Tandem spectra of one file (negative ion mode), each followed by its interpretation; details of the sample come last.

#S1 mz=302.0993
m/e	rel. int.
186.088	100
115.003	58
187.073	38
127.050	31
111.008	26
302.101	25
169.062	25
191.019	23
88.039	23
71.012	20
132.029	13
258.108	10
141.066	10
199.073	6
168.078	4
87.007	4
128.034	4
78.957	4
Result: The ion is C11H16N3O7-. RT = 1.8 min Energy setting: 30.

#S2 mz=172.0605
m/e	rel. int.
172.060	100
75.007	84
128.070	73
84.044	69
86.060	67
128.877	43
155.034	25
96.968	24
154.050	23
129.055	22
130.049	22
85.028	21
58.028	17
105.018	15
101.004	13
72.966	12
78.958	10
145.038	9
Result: Peaks explained: 155.034 C7H7O4-, 154.050 C7H8NO3-, 128.070 C6H10NO2-, 86.060 C4H8NO-, 84.044 C4H6NO-, 75.007 C2H3O3-. C7H10NO4-; most likely C7H11NO4 as [M-H]-. No structure assigned. RT = 2.5 min Energy setting: 30.
Chance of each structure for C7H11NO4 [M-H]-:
- CC(=O)NC(C)C(=O)CC(=O)O (in silico) (0.05)
- 2-acetamido-5-oxopentanoic acid, CC(=O)NC(CCC=O)C(=O)O (0.05)
- something else (0.90)

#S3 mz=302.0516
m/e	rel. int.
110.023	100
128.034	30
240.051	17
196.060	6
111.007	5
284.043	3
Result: The ion is C11H12NO9-. Class: Carboxylic acids and derivatives. RT = 2.1 min Energy setting: 30.

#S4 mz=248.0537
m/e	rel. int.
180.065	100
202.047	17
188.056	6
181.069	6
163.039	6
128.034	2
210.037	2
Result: The ion is C10H11NNaO5-. Another ion of the same compound would help confirm this. RT = 2.1 min Energy setting: 30.

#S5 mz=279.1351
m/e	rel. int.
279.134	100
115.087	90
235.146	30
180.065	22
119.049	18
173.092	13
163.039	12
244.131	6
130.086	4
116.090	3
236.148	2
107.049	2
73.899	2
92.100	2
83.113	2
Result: Fragment formulas: 180.065 C9H10NO3-, 119.049 C8H7O-, 115.087 C5H11N2O-. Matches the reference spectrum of Val-Tyr. Formula C14H20N2O4, ion [M-H]-, structure CC(C)C(N)C(=O)NC(Cc1ccc(O)cc1)C(=O)O. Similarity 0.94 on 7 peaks. RT = 4.1 min Energy setting: 30.

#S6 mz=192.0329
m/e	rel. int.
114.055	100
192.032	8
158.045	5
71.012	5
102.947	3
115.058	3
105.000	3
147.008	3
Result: C6H10NO4S-; most likely C6H11NO4S as [M-H]-. No structure assigned. RT = 3.0 min Energy setting: 30.
Chance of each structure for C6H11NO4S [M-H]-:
- 2-(1-carboxyethylamino)-3-sulfanylpropanoic acid, CC(NC(CS)C(=O)O)C(=O)O (0.09)
- 2-(2-sulfanylethylamino)butanedioic acid, O=C(O)CC(NCCS)C(=O)O (0.05)
- something else (0.86)

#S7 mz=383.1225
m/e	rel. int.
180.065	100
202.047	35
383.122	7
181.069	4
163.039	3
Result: The ion is C18H20N2NaO6-. Another ion of the same compound would help confirm this. RT = 2.1 min Energy setting: 30.

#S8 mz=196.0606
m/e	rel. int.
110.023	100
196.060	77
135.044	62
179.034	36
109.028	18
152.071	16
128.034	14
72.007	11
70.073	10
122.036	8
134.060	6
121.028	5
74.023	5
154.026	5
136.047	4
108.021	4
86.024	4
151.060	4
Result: The ion is C9H10NO4-. RT = 2.1 min Energy setting: 30.

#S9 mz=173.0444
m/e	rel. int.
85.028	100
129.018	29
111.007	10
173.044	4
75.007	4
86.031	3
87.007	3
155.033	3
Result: Fragment formulas: 129.018 C5H5O4-, 85.028 C4H5O2-. The ion is C7H9O5-. RT = 2.0 min Energy setting: 30.

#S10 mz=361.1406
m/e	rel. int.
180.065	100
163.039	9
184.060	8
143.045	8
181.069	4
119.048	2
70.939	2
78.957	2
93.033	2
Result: The ion is C18H21N2O6-. RT = 2.1 min Energy setting: 30.

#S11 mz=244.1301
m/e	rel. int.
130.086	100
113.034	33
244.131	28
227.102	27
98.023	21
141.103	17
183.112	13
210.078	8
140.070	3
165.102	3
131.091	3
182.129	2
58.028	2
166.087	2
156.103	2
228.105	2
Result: Fragment formulas: 227.102 C10H15N2O4-, 130.086 C6H12NO2-, 113.034 C4H5N2O2-. The ion is C10H18N3O4-. Class: Carboxylic acids and derivatives. RT = 4.1 min Energy setting: 30.

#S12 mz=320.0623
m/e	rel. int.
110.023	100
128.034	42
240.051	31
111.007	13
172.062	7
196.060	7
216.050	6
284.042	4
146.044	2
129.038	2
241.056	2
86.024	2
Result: Assigned ions: 216.050 C8H10NO6-, 196.060 C9H10NO4-, 128.034 C5H6NO3-, 111.007 C5H3O3-, 110.023 C5H4NO2-. C11H14NO10-; most likely C11H15NO10 as [M-H]-. No structure assigned. Class: Carboxylic acids and derivatives. RT = 2.1 min Energy setting: 30.
Chance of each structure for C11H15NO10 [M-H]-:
- O=C(O)CCC(NC(=O)CC(O)(CC(=O)O)C(=O)O)C(=O)O (0.47)
- O=C(O)CCC(NC(=O)C(O)(CC(=O)O)CC(=O)O)C(=O)O (0.30)
- something else (0.23)

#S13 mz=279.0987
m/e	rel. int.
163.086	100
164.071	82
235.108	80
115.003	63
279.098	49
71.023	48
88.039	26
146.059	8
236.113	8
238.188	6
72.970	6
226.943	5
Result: The ion is C13H15N2O5-. RT = 3.6 min Energy setting: 30.

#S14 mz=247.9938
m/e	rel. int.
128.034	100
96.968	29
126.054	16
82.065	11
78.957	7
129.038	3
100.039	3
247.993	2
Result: C5H8NNaO7P-; most likely C5H10NO7P as [M+Na-2H]-. No structure assigned. Another ion of the same compound would help confirm this. RT = 1.9 min Energy setting: 30.

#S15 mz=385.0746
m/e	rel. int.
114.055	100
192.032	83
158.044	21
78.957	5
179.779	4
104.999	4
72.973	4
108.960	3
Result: The ion is C12H21N2O8S2-. RT = 3.1 min Energy setting: 30.

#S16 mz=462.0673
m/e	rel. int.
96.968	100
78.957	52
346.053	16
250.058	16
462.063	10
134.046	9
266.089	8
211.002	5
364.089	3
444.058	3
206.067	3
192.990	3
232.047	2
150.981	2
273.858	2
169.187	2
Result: Assigned ions: 346.053 C10H13N5O7P-, 96.968 H2O4P-. Best structure, with high confidence: N(6)-(1,2-dicarboxyethyl)-AMP, O=C(O)CC(Nc1ncnc2c1ncn2C1OC(COP(=O)(O)O)C(O)C1O)C(=O)O (C14H18N5O11P, [M-H]-). RT = 3.6 min Energy setting: 30.
Chance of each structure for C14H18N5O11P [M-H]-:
- N(6)-(1,2-dicarboxyethyl)-AMP, O=C(O)CC(Nc1ncnc2c1ncn2C1OC(COP(=O)(O)O)C(O)C1O)C(=O)O (0.93)
- something else (0.07)

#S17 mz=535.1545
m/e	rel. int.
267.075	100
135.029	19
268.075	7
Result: The ion is C20H23N8O10-. Class: Purine nucleosides. RT = 3.0 min Energy setting: 30.

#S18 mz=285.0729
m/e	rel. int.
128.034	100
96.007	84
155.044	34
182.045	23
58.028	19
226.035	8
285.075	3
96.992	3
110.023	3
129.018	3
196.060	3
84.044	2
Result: The ion is C11H13N2O7-. Class: Carboxylic acids and derivatives. RT = 2.2 min Energy setting: 30.

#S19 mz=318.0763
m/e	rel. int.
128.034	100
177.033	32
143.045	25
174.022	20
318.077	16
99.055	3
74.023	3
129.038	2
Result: The ion is C11H16N3O6S-. RT = 2.1 min Energy setting: 30.

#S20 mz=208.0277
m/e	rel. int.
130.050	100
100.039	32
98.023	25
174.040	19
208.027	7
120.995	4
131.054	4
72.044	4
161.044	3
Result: Main product ions: 174.040 C6H8NO5-, 130.050 C5H8NO3-, 100.039 C4H6NO2-, 98.023 C4H4NO2-. C6H10NO5S-; most likely C6H11NO5S as [M-H]-. No structure assigned. RT = 2.1 min Energy setting: 30.
Chance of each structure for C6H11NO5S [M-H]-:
- 2-(2,3-dihydroxypropanoylamino)-3-sulfanylpropanoic acid, O=C(NC(CS)C(=O)O)C(O)CO (in silico) (0.19)
- something else (0.81)

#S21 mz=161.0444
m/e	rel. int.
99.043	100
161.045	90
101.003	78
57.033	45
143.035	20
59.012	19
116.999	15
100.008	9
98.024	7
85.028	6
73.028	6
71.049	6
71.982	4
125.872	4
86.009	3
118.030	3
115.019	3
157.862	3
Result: The ion is C6H9O5-. RT = 2.7 min Energy setting: 30.

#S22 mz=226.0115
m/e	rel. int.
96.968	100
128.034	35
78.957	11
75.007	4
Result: The ion is C5H9NO7P-. RT = 1.9 min Energy setting: 30.

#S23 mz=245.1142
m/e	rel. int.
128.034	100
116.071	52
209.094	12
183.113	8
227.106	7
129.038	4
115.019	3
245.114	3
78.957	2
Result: The ion is C10H17N2O5-. Class: Carboxylic acids and derivatives. RT = 3.8 min Energy setting: 30.

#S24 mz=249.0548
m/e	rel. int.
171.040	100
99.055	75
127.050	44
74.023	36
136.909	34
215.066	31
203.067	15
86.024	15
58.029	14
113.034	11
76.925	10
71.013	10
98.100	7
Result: C8H13N2O5S-; most likely C8H14N2O5S as [M-H]-. No structure assigned. RT = 3.5 min Energy setting: 30.
Chance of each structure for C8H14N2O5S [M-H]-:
- CC(O)C(=O)NC(CS)C(=O)NCC(=O)O (in silico) (0.17)
- something else (0.83)

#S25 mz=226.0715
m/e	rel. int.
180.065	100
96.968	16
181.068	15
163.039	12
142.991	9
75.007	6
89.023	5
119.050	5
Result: Assigned ions: 180.065 C9H10NO3-, 163.039 C9H7O3-, 119.050 C8H7O-, 89.023 C3H5O3-, 75.007 C2H3O3-. The ion is C10H12NO5-. RT = 2.1 min Energy setting: 30.

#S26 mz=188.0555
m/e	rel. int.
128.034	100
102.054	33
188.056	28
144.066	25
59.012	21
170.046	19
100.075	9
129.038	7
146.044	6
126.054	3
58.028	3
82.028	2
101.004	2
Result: The ion is C7H10NO5-. RT = 2.0 min Energy setting: 30.

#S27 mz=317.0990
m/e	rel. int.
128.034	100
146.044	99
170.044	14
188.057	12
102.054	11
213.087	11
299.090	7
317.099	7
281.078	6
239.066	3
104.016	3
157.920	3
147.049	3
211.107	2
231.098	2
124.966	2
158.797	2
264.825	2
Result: C12H17N2O8-; most likely C12H18N2O8 as [M-H]-. No structure assigned. RT = 2.7 min Energy setting: 30.
Chance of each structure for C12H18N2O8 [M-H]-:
- CC(=O)NC(CCC(=O)NC(CCC(=O)O)C(=O)O)C(=O)O (in silico) (0.14)
- CC(=O)NC(CCC(=O)O)C(=O)NC(CCC(=O)O)C(=O)O (0.09)
- something else (0.77)

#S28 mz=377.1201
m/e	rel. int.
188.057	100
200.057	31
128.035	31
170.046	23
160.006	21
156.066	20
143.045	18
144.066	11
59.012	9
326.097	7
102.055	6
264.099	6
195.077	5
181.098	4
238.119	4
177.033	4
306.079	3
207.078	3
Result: The ion is C14H21N2O10-. RT = 2.1 min Energy setting: 30.

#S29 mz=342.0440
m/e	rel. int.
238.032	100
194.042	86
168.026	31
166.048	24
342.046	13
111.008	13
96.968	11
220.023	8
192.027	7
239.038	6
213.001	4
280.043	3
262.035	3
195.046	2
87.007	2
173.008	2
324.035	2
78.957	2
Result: C11H13NNaO10-; most likely C11H15NO10 as [M+Na-2H]-. No structure assigned. Another ion of the same compound would help confirm this. RT = 2.1 min Energy setting: 30.

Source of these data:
Sample origin: Homo sapiens
MS platform: Agilent 6545 QTOF
Preparation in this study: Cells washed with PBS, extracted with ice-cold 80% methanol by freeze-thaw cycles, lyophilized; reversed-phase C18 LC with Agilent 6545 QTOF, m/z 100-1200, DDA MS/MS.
Run details: extract: 80% methanol; material: breast cancer cells; genotype: control (empty vector); strain: MDA-MB-231; chromatography: Reversed phase; Agilent InfityLab Poroshell 120 SB-C18 (100 x 2.1mm, 2.7um)
Dataset: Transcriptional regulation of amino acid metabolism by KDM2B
